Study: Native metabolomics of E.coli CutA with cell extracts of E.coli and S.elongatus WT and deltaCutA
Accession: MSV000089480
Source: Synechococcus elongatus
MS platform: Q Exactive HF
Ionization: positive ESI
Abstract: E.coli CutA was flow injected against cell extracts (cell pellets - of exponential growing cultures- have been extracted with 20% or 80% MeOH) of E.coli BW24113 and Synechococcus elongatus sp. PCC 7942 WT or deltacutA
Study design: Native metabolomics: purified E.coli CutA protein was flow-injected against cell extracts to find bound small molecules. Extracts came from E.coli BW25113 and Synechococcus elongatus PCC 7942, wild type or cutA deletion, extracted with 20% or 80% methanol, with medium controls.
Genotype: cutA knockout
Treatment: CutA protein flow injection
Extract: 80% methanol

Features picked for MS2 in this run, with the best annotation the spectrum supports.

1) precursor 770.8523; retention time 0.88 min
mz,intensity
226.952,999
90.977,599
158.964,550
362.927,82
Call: No annotation.

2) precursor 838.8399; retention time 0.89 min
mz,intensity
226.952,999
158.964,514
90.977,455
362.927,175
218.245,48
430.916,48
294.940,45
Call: No confident match or formula.

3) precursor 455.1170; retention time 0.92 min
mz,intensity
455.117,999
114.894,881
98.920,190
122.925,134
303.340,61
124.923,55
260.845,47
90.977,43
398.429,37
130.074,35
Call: No confident match or formula.

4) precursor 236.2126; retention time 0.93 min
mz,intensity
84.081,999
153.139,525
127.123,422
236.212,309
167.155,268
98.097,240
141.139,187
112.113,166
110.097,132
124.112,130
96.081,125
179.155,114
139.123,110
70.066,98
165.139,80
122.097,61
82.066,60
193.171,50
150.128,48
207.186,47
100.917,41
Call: Ion formula C14H26N3+; adduct and structure open.
Peak assignments: 70.066 = C4H8N+; 82.066 = C5H8N+; 84.081 = C5H10N+; 96.081 = C6H10N+; 98.097 = C6H12N+; 110.097 = C7H12N+; 112.113 = C7H14N+; 122.097 = C8H12N+; 124.112 = C8H14N+; 127.123 = C7H15N2+; 139.123 = C8H15N2+ (C6H11N lost); 141.139 = C8H17N2+ (C6H9N lost); 150.128 = C10H16N+ (C4H10N2 lost); 153.139 = C9H17N2+ (C5H9N lost); 165.139 = C10H17N2+ (C4H9N lost); 167.155 = C10H19N2+ (C4H7N lost); 179.155 = C11H19N2+ (C3H7N lost); 193.171 = C12H21N2+ (C2H5N lost); 207.186 = C13H23N2+ (CH3N lost); 236.212 = C14H26N3+ (precursor)

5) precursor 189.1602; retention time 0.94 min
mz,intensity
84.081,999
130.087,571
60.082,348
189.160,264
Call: Ion formula C9H21N2O2+; adduct and structure open. Class: Carboxylic acids and derivatives.
Peak assignments: 60.082 = C3H10N+; 84.081 = C5H10N+; 130.087 = C6H12NO2+ (C3H9N lost); 189.160 = C9H21N2O2+ (precursor)

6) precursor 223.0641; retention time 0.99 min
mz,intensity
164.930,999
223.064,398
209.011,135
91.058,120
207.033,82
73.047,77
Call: No confident match or formula.

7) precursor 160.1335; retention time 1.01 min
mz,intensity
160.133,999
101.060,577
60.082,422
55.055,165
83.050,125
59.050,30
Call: Ion formula C8H18NO2+; adduct and structure open.
Peak assignments: 55.055 = C4H7+; 59.050 = C3H7O+; 60.082 = C3H10N+; 83.050 = C5H7O+ (C3H11NO lost); 101.060 = C5H9O2+ (C3H9N lost); 160.133 = C8H18NO2+ (precursor)

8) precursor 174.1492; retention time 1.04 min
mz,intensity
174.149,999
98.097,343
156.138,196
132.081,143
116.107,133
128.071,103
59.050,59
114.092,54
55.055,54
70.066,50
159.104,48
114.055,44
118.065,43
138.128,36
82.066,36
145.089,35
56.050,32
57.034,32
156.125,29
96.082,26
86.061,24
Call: Ion formula C9H20NO2+; adduct and structure open.
Ranked candidates: Triisopropanolamine, CC(O)CN(CC(C)O)CC(C)O as [M+H-H2O]+ (30%); 1-(2,5-dimethylmorpholin-4-yl)propan-2-ol, CC(O)CN1CC(C)OCC1C as [M+H]+ (5%); something else (65%)
Peak assignments: 55.055 = C4H7+; 56.050 = C3H6N+; 57.034 = C3H5O+; 59.050 = C3H7O+; 70.066 = C4H8N+; 82.066 = C5H8N+ (C4H12O2 lost); 86.061 = C4H8NO+ (C5H12O lost); 96.082 = C6H10N+ (C3H10O2 lost); 98.097 = C6H12N+ (C3H8O2 lost); 114.092 = C6H12NO+ (C3H8O lost); 116.107 = C6H14NO+ (C3H6O lost); 138.128 = C9H16N+ (2 H2O lost); 156.138 = C9H18NO+ (H2O lost); 174.149 = C9H20NO2+ (precursor)

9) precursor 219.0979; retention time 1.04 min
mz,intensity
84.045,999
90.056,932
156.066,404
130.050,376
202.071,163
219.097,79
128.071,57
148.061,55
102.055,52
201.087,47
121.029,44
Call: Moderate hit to Gamma-Glutamylalanine, CC(NC(=O)CCC(N)C(=O)O)C(=O)O; C8H14N2O5 as [M+H]+. The formula is firmer than the structure. Class: Organic acids and derivatives > Carboxylic acids and derivatives.
Peak assignments: 84.045 = C4H6NO+; 90.056 = C3H8NO2+; 102.055 = C4H8NO2+; 128.071 = C6H10NO2+ (C2H5NO3 lost); 130.050 = C5H8NO3+ (C3H7NO2 lost); 156.066 = C7H10NO3+ (CH5NO2 lost); 201.087 = C8H13N2O4+ (H2O lost); 202.071 = C8H12NO5+ (NH3 lost); 219.097 = C8H15N2O5+ (precursor)

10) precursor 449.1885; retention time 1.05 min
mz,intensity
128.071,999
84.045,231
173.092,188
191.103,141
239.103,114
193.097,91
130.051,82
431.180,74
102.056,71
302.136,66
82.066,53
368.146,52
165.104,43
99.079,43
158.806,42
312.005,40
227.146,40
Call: Ion C17H29N4O10+, likely [M+H]+ of C17H28N4O10; structure open. Class: Carboxylic acids and derivatives.
Ranked candidates for C17H28N4O10 [M+H]+: NC(CCCC(NC(=O)CCC(NC(=O)C(N)CCC(=O)O)C(=O)O)C(=O)O)C(=O)O (in silico) (11%); NC(CCCC(NC(=O)CCC(NC(=O)CCC(N)C(=O)O)C(=O)O)C(=O)O)C(=O)O (in silico) (7%); something else (82%)
Peak assignments: 82.066 = C5H8N+; 84.045 = C4H6NO+; 102.056 = C4H8NO2+; 128.071 = C6H10NO2+; 130.051 = C5H8NO3+; 165.104 = C9H13N2O+; 173.092 = C7H13N2O3+; 191.103 = C7H15N2O4+; 193.097 = C10H13N2O2+; 239.103 = C11H15N2O4+; 302.136 = C12H20N3O6+; 368.146 = C16H22N3O7+ (CH7NO3 lost); 431.180 = C17H27N4O9+ (H2O lost)

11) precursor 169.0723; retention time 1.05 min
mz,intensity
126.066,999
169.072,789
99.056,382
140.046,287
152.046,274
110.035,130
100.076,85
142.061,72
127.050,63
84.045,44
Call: Ion formula C6H9N4O2+; adduct and structure open.
Peak assignments: 84.045 = C4H6NO+ (C2H3N3O lost); 99.056 = C4H7N2O+ (C2H2N2O lost); 110.035 = C4H4N3O+ (C2H5NO lost); 126.066 = C5H8N3O+ (HNCO lost); 127.050 = C5H7N2O2+ (CH2N2 lost); 140.046 = C5H6N3O2+ (CH3N lost); 142.061 = C5H8N3O2+ (HCN lost); 152.046 = C6H6N3O2+ (NH3 lost); 169.072 = C6H9N4O2+ (precursor)

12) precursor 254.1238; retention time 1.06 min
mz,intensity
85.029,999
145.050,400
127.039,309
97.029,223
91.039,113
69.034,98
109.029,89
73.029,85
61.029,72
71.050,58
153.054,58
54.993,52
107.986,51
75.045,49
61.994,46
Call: Ion C9H20NO7+, likely [M+NH4]+ of C9H16O7; structure open.
Ranked candidates for C9H16O7 [M+NH4]+: CC(=O)COC1OC(CO)C(O)C(O)C1O (14%); 2-(hydroxymethyl)-6-(oxiran-2-ylmethoxy)oxane-3,4,5-triol, OCC1OC(OCC2CO2)C(O)C(O)C1O (8%); COC1COC2C(O1)OC(CO)C(O)C2O (3%); something else (75%)
Peak assignments: 61.029 = C2H5O2+; 69.034 = C4H5O+; 71.050 = C4H7O+; 73.029 = C3H5O2+; 75.045 = C3H7O2+; 85.029 = C4H5O2+; 91.039 = C3H7O3+; 97.029 = C5H5O2+; 109.029 = C6H5O2+; 127.039 = C6H7O3+; 145.050 = C6H9O4+; 153.054 = C8H9O3+
